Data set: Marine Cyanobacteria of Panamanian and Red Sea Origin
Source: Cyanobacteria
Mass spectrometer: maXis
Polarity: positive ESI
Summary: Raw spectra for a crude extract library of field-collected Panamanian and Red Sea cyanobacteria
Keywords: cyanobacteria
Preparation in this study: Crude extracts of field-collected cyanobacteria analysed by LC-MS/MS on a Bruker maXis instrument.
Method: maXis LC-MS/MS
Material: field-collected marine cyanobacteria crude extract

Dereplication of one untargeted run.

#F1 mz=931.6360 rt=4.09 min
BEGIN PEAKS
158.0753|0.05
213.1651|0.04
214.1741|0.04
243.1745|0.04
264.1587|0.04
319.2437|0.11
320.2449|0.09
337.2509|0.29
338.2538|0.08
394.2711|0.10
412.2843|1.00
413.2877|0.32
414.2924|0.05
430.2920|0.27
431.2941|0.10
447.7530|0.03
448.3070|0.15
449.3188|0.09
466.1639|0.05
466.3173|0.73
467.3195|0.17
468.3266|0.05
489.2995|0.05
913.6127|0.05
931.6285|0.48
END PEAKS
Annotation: The ion is C52H87N2O12+.
Assigned peaks: m/z 264.1587 C15H22NO3+ | m/z 319.2437 C24H31+ | m/z 320.2449 C16H34NO5+ | m/z 412.2843 C26H38NO3+ | m/z 448.3070 C26H42NO5+ | m/z 466.3173 C26H44NO6+ | m/z 913.6127 C52H85N2O11+ | m/z 931.6285 C52H87N2O12+ precursor
Structure candidates for C26H43NO6 [2M+H]+, most likely first: glycocholic acid, CC(CCC(=O)NCC(=O)O)C1CCC2C3C(O)CC4CC(O)CCC4(C)C3CC(O)C12C, p=0.30 | other, p=0.70

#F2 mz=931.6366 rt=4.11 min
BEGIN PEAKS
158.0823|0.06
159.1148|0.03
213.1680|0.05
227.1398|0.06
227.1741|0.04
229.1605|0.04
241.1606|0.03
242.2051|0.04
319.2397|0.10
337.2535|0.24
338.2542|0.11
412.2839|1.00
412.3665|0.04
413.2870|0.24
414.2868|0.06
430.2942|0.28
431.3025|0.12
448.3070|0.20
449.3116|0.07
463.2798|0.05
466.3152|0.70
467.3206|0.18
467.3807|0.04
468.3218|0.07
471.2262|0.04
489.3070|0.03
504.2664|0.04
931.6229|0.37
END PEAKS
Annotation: The ion is C52H87N2O12+.
Assigned peaks: m/z 158.0823 C7H12NO3+ | m/z 227.1398 C11H19N2O3+ | m/z 337.2535 C24H33O+ | m/z 412.2839 C26H38NO3+ | m/z 430.2942 C26H40NO4+ | m/z 448.3070 C26H42NO5+ | m/z 504.2664 C38H34N+ | m/z 931.6229 C52H87N2O12+ precursor
Structure candidates for C26H43NO6 [2M+H]+, most likely first: glycocholic acid, CC(CCC(=O)NCC(=O)O)C1CCC2C3C(O)CC4CC(O)CCC4(C)C3CC(O)C12C, p=0.30 | other, p=0.70

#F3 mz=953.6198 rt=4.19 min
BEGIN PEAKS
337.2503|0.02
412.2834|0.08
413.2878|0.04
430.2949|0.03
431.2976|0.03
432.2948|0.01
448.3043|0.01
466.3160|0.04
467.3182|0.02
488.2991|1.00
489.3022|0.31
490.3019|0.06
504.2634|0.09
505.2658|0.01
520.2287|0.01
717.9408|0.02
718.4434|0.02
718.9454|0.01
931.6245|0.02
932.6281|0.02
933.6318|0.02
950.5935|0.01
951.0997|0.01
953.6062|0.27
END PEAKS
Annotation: The ion is C52H86N2NaO12+. Likely class: Steroids and steroid derivatives.
Structure candidates for C26H43NO6 [2M+Na]+, most likely first: glycocholic acid, CC(CCC(=O)NCC(=O)O)C1CCC2C3C(O)CC4CC(O)CCC4(C)C3CC(O)C12C, p=0.30 | other, p=0.70

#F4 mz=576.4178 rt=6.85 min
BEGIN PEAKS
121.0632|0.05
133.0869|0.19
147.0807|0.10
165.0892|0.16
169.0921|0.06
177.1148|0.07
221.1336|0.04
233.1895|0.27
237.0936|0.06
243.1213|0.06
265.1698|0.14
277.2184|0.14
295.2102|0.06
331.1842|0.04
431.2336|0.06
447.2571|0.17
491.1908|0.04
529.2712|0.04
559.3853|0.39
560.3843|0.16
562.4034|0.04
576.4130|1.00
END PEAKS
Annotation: The ion is C30H58NO9+.
Assigned peaks: m/z 121.0632 C8H9O+ | m/z 133.0869 C6H13O3+ | m/z 147.0807 C10H11O+ | m/z 165.0892 C10H13O2+ | m/z 221.1336 C17H17+ | m/z 233.1895 C16H25O+ | m/z 237.0936 C16H13O2+ | m/z 243.1213 C12H19O5+ | m/z 277.2184 C18H29O2+ | m/z 295.2102 C14H31O6+ | m/z 447.2571 C22H39O9+ | m/z 559.3853 C30H55O9+ | m/z 560.3843 C29H54NO9+ | m/z 576.4130 C30H58NO9+ precursor

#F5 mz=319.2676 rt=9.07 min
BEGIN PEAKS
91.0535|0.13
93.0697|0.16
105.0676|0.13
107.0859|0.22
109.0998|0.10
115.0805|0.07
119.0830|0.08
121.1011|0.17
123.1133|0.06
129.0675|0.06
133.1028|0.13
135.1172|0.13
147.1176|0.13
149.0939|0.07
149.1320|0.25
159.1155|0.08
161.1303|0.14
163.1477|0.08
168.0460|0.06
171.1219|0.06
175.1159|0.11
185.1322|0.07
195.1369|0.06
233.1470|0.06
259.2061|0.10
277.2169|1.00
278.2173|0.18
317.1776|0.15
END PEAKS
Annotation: The ion is C21H35O2+.
Assigned peaks: m/z 91.0535 C7H7+ | m/z 93.0697 C7H9+ | m/z 107.0859 C8H11+ | m/z 109.0998 C8H13+ | m/z 121.1011 C9H13+ | m/z 133.1028 C10H13+ | m/z 135.1172 C10H15+ | m/z 147.1176 C11H15+ | m/z 149.1320 C11H17+ | m/z 159.1155 C12H15+ | m/z 163.1477 C12H19+ | m/z 195.1369 C12H19O2+ | m/z 259.2061 C18H27O+ | m/z 277.2169 C18H29O2+

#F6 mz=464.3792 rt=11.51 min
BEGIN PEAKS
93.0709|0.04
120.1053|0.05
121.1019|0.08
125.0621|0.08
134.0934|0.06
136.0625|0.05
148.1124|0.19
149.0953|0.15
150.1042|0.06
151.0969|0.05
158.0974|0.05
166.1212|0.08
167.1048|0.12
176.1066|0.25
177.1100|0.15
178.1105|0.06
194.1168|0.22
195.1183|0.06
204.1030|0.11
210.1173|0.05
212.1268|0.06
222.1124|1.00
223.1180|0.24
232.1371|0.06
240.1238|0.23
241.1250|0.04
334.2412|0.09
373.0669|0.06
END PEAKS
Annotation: The ion is C28H50NO4+. Likely class: Fatty Acyls.
Assigned peaks: m/z 93.0709 C7H9+ | m/z 121.1019 C9H13+ | m/z 148.1124 C10H14N+ | m/z 149.0953 C10H13O+ | m/z 151.0969 C6H15O4+ | m/z 158.0974 C11H12N+ | m/z 166.1212 C10H16NO+ | m/z 167.1048 C10H15O2+ | m/z 176.1066 C11H14NO+ | m/z 194.1168 C11H16NO2+ | m/z 204.1030 C12H14NO2+ | m/z 212.1268 C11H18NO3+ | m/z 222.1124 C12H16NO3+ | m/z 240.1238 C12H18NO4+ | m/z 334.2412 C20H32NO3+
